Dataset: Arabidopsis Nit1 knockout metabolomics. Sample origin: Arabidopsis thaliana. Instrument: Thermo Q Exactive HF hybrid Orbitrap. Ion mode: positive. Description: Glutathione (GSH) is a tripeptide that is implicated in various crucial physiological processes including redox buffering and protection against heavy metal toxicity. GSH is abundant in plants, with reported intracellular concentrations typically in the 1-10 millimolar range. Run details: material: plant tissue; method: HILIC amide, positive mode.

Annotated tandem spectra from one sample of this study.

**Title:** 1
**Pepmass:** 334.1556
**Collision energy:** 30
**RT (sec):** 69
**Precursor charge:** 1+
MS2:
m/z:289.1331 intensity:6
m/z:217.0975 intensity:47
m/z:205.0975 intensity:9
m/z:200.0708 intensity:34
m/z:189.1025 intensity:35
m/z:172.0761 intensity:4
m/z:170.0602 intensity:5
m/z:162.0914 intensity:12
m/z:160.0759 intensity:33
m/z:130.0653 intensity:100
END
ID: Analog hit: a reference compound | Oc1ccc2[nH]cc(CCNCc3c[nH]c4ccccc34)c2c1 | [M+H]+ | delta +27.9949 | +CO. 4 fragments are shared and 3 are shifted. Ion C20H20N3O2+, neutral C20H19N3O2. Treat the relationship as a lead only.
Peak formulas, by exact mass: 289.1331 C19H17N2O+ | 217.0975 C12H13N2O2+ | 205.0975 C11H13N2O2+ | 200.0708 C12H10NO2+ | 189.1025 C11H13N2O+ | 172.0761 C11H10NO+ | 162.0914 C10H12NO+ | 160.0759 C10H10NO+ | 130.0653 C9H8N+

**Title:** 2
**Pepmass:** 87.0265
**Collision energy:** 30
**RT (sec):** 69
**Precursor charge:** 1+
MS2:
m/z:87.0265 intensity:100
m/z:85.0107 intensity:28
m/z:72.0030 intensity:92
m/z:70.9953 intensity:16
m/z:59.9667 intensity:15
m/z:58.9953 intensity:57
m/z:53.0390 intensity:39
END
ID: The ion is C4H7S+. May be an in-source fragment.
Peak formulas, by exact mass: 87.0265 C4H7S+ (precursor) | 70.9953 C3H3S+ | 58.9953 C2H3S+ | 53.0390 C4H5+

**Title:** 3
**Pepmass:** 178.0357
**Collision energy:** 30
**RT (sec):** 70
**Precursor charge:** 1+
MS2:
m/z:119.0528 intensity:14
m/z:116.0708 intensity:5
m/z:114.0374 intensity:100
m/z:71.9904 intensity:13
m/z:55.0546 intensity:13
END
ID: Neutral formula C6H11NOS2 ([M+H]+); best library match sulforaphane, SMILES CS(=O)CCCCN=C=S.
Peak formulas, by exact mass: 119.0528 C5H11OS+ | 114.0374 C5H8NS+ | 71.9904 C2H2NS+ | 55.0546 C4H7+
